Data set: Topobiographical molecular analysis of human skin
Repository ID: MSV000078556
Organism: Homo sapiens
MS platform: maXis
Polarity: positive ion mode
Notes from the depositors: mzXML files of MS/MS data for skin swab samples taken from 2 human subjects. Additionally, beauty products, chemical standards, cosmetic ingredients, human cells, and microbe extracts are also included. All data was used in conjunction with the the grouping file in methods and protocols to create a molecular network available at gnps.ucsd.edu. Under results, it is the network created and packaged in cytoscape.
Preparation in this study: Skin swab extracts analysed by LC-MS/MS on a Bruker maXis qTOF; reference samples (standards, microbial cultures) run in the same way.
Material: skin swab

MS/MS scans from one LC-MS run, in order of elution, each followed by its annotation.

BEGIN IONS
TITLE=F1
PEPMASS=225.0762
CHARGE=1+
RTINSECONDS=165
223.131 105
208.067 187
207.137 89
207.062 999 C11H11O4+
192.043 85
179.098 109
175.039 455 C10H7O3+
149.091 85
149.025 82
148.051 80
147.042 176 C9H7O2+
119.051 120
105.068 89 C8H9+
105.030 74
END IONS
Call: Ion formula C11H13O5+; adduct and structure open.
Candidates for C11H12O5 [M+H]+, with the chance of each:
- Sinapic acid, COc1cc(C=CC(=O)O)cc(OC)c1O, p=0.11
- 3-(3-hydroxy-4,5-dimethoxyphenyl)prop-2-enoic acid, COc1cc(C=CC(=O)O)cc(O)c1OC, p=0.05
- strobide A, COc1c(C)c(O)c(C)c2c1C(=O)OC2O, p=0.03
- other, p=0.81

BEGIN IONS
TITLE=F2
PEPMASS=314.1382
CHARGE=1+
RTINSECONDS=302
314.135 180 C18H20NO4+ (precursor)
312.320 120
312.216 60
299.128 88
297.204 92
295.191 111
279.231 81
279.193 88
278.221 58
177.091 268 C11H13O2+
175.096 60 C8H15O4+
150.062 106
149.059 999 C9H9O2+
105.032 261 C7H5O+
END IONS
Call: Ion formula C18H20NO4+; adduct and structure open.

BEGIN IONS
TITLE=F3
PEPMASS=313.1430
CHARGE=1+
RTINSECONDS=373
211.170 60
205.085 108 C12H13O3+
177.093 100
167.088 70
167.040 65
150.063 98
150.025 166
149.058 615 C9H9O2+
149.022 999 C8H5O3+
109.060 65
105.033 266 C7H5O+
92.057 135
91.054 389 C7H7+
90.991 68
END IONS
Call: Likely formula C19H20O4 ([M+H]+, ion C19H21O4+).
Candidates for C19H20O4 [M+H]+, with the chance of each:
- Neopentyl glycol dibenzoate, CC(C)(COC(=O)c1ccccc1)COC(=O)c1ccccc1, p=0.18
- Benzyl butyl phthalate, CCCCOC(=O)c1ccccc1C(=O)OCc1ccccc1, p=0.09
- other, p=0.73

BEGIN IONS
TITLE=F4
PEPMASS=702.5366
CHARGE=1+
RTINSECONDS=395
702.534 999 C35H76NO12+ (precursor)
686.509 72 C34H72NO12+
685.510 166 C35H73O12+
503.304 24 C22H47O12+
365.133 136
343.150 31
315.288 44 C19H39O3+
271.257 34
265.168 23
221.137 22 C10H21O5+
177.112 41 C8H17O4+
163.074 35 C10H11O2+
133.084 32 C6H13O3+
105.033 23 C7H5O+
END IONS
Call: Ion formula C35H76NO12+; adduct and structure open.

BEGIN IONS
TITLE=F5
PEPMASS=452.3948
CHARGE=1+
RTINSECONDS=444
436.370 202
435.366 999 C24H51O6+
329.302 71
286.283 46
285.280 79
273.032 52
249.129 40
241.250 58 C16H33O+
239.147 190 C10H23O6+
221.133 78
197.221 88
177.111 85
151.094 64 C6H15O4+
133.085 170
END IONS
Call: Likely formula C24H50O6 ([M+NH4]+, ion C24H54NO6+). Class: Organooxygen compounds.
Candidates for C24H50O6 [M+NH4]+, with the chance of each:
- CCCCCCCCCCCCCCOCCOCCOCCOCCOCCO, p=0.52
- other, p=0.48

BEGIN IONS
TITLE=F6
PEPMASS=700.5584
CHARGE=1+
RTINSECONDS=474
700.558 999 C36H78NO11+ (precursor)
685.537 25
684.534 100
683.529 159 C36H75O11+
459.279 25 C20H43O11+
415.243 12
397.244 12
357.334 23 C22H45O3+
337.102 38
313.305 27 C20H41O2+
265.164 19 C12H25O6+
221.135 20 C10H21O5+
177.111 30 C8H17O4+
133.085 39 C6H13O3+
END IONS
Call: Likely formula C36H74O11 ([M+NH4]+, ion C36H78NO11+). Class: Organooxygen compounds.
Candidates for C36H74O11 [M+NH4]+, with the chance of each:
- CCCCCCCCCCCCCCCCOCCOCCOCCOCCOCCOCCOCCOCCOCCOCCO, p=0.48
- other, p=0.52

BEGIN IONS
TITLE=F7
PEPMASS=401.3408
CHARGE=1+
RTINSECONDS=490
401.339 999 C27H45O2+ (precursor)
399.312 125
399.250 58
383.328 63 C27H43O+
292.271 64
291.268 145 C20H35O+
199.072 54
169.104 43
147.116 43 C11H15+
128.061 43
121.104 46
107.049 43 C7H7O+
95.085 43 C7H11+
93.072 45
END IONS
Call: Ion formula C27H45O2+; adduct and structure open.
Candidates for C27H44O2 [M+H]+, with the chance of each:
- alfacalcidol, C=C1C(=CC=C2CCCC3(C)C2CCC3C(C)CCCC(C)C)CC(O)CC1O, p=0.30
- cholesta-5,7-dien-3beta,25-diol, CC(CCCC(C)(C)O)C1CCC2C3=CC=C4CC(O)CCC4(C)C3CCC21C, p=0.09
- CC(C)CCCC(C)C1C(=O)CC2=C3CCC4CC(O)CCC4(C)C3CCC21C, p=0.04
- other, p=0.57

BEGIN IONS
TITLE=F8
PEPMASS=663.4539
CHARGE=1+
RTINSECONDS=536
663.450 999 C42H64O4P+ (precursor)
608.388 259
607.393 621 C38H56O4P+
496.268 116
439.198 255 C26H32O4P+
383.140 374 C22H24O4P+
365.135 259
359.955 112
337.108 135
328.083 216
327.076 837
266.255 123
251.045 505
233.167 143
END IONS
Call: Ion formula C42H64O4P+; adduct and structure open. Class: Organic phosphoric acids and derivatives.
